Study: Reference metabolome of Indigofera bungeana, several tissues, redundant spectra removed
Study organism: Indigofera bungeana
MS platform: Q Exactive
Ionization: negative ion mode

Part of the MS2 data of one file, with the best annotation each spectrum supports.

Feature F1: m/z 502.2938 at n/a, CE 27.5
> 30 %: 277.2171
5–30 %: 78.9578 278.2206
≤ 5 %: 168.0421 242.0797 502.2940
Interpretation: Ion C25H45NO7P-, likely [M-H]- of C25H46NO7P; structure open. Class: Glycerophospholipids. (p = 0.99).
Fragment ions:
  502.2940 = C25H45NO7P- (precursor)
  277.2171 = C18H29O2-
Ranked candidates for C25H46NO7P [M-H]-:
  0.43 CCC=CCC=CCC=CCCCCCCCC(=O)OCC(O)COP(=O)(O)OCCN(C)C
  0.57 something else

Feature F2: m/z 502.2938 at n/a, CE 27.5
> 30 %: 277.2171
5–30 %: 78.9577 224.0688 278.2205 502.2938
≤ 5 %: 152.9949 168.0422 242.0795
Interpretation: Ion C25H45NO7P-, likely [M-H]- of C25H46NO7P; structure open. Class: Glycerophospholipids. (p = 0.99).
Fragment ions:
  502.2938 = C25H45NO7P- (precursor)
  277.2171 = C18H29O2-
  224.0688 = C7H15NO5P-
Ranked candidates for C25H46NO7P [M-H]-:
  0.43 CCC=CCC=CCC=CCCCCCCCC(=O)OCC(O)COP(=O)(O)OCCN(C)C
  0.57 something else

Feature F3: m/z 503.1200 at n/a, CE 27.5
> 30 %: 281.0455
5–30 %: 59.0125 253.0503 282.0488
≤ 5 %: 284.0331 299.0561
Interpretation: Ion C24H23O12-, likely [M-H]- of C24H24O12; structure open. (p = 0.98).
Fragment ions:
  281.0455 = C16H9O5-
  253.0503 = C15H9O4-

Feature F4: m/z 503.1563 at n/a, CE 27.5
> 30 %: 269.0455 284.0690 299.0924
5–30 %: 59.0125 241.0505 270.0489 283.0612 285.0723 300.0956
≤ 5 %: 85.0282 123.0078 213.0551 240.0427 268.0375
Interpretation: Ion C25H27O11-, likely [M-H]- of C25H28O11; structure open. (p = 0.94).
Fragment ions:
  299.0924 = C17H15O5-
  284.0690 = C16H12O5-•
  283.0612 = C16H11O5-
  269.0455 = C15H9O5-
  241.0505 = C14H9O4-
Ranked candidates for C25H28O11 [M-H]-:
  0.18 COc1ccc2c(c1OC)OC1c3ccc(OC4OC(COC(C)=O)C(O)C(O)C4O)cc3OCC21
  0.82 something else

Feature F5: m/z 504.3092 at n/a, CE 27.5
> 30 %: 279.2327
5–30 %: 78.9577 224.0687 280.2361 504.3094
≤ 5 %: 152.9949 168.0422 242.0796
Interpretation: Ion C25H47NO7P-, likely [M-H]- of C25H48NO7P; structure open. Class: Glycerophospholipids. (p = 0.99).
Fragment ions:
  504.3094 = C25H47NO7P- (precursor)
  279.2327 = C18H31O2-
  224.0687 = C7H15NO5P-
Ranked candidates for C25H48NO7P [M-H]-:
  0.13 CCCCCC=CCC=CCCCCCCCC(=O)OCC(O)COP(=O)(O)OCCN(C)C (in silico)
  0.13 CCCCCC=CCC=CCCCCCCCC(=O)OC(CO)COP(=O)(O)OCCN(C)C
  0.74 something else

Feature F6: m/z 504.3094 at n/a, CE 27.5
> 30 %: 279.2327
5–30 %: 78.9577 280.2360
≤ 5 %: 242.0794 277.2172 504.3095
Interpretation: Ion C25H47NO7P-, likely [M-H]- of C25H48NO7P; structure open. Class: Glycerophospholipids. (p = 0.99).
Fragment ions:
  504.3095 = C25H47NO7P- (precursor)
  279.2327 = C18H31O2-
  277.2172 = C18H29O2-
Ranked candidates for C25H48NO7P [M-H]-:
  0.13 CCCCCC=CCC=CCCCCCCCC(=O)OCC(O)COP(=O)(O)OCCN(C)C (in silico)
  0.13 CCCCCC=CCC=CCCCCCCCC(=O)OC(CO)COP(=O)(O)OCCN(C)C
  0.74 something else

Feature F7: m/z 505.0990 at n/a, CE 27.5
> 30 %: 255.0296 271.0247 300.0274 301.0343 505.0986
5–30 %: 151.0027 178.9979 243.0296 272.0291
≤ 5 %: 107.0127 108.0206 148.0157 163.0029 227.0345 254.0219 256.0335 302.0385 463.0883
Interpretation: Quercetin-3-O-glucosyl-6''-acetate, C23H22O13, [M-H]-, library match (level 2). SMILES CC(=O)OCC1OC(Oc2c(-c3ccc(O)c(O)c3)oc3cc(O)cc(O)c3c2=O)C(O)C(O)C1O Stereochemistry is not determined. Belongs to Phenylpropanoids and polyketides > Flavonoids.
Fragment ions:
  505.0986 = C23H21O13- (precursor)
  300.0274 = C15H8O7-•
  243.0296 = C13H7O5-
  227.0345 = C13H7O4-

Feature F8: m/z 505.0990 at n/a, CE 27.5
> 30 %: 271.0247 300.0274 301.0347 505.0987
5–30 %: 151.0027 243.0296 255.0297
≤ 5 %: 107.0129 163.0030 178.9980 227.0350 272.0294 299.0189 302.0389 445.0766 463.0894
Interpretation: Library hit: Quercetin-3-O-glucosyl-6''-acetate; C23H22O13; [M-H]-; CC(=O)OCC1OC(Oc2c(-c3ccc(O)c(O)c3)oc3cc(O)cc(O)c3c2=O)C(O)C(O)C1O. Stereochemistry is not determined. (Phenylpropanoids and polyketides > Flavonoids).
Fragment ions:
  505.0987 = C23H21O13- (precursor)
  301.0347 = C15H9O7-
  300.0274 = C15H8O7-•
  243.0296 = C13H7O5-
  227.0350 = C13H7O4-

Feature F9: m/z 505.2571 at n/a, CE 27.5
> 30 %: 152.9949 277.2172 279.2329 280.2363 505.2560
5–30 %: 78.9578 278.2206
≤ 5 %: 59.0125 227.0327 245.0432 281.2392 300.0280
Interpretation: lysophosphatidylglycerol; LPG 18:3; C24H43O9P; [M-H]-.
Fragment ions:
  505.2560 = C24H42O9P- (precursor)
  279.2329 = C18H31O2-
  277.2172 = C18H29O2-
  227.0327 = C6H12O7P-
  152.9949 = C3H6O5P-

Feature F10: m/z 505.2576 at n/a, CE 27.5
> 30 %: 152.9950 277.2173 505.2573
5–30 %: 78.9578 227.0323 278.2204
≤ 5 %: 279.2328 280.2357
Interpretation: Fragments are those of a lysophosphatidylglycerol. Mass fits LPG 18:3, C24H43O9P, as [M-H]-.
Fragment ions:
  505.2573 = C24H42O9P- (precursor)
  277.2173 = C18H29O2-
  227.0323 = C6H12O7P-
  152.9950 = C3H6O5P-

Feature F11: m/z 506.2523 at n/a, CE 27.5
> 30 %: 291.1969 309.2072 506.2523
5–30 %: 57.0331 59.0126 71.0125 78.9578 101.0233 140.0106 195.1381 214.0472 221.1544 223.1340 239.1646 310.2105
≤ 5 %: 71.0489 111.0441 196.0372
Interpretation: Ion C23H41NO9P-, likely [M-H]- of C23H42NO9P; structure open. Class: Glycerophospholipids. (p = 0.94).
Fragment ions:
  506.2523 = C23H41NO9P- (precursor)
  309.2072 = C18H29O4-
  291.1969 = C18H27O3-
  239.1646 = C14H23O3-
  223.1340 = C13H19O3-
  221.1544 = C14H21O2-
  196.0372 = C5H11NO5P-

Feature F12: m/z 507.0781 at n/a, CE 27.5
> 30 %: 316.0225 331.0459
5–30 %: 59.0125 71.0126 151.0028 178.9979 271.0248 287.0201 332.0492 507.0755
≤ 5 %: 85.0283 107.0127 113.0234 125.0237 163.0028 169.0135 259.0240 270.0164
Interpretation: Ion C22H19O14-, likely [M-H]- of C22H20O14; structure open. Class: Flavonoids. (p = 0.99).
Fragment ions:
  507.0755 = C22H19O14- (precursor)
  331.0459 = C16H11O8-
  316.0225 = C15H8O8-•
  259.0240 = C13H7O6-
  169.0135 = C7H5O5-
  125.0237 = C6H5O3-
Ranked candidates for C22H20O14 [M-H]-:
  0.10 COc1cc(-c2oc3cc(O)cc(O)c3c(=O)c2OC2OC(C(=O)O)C(O)C(O)C2O)cc(O)c1O (in silico)
  0.05 COc1c(O)cc(-c2oc3cc(O)cc(O)c3c(=O)c2OC2OC(C(=O)O)C(O)C(O)C2O)cc1O
  0.85 something else
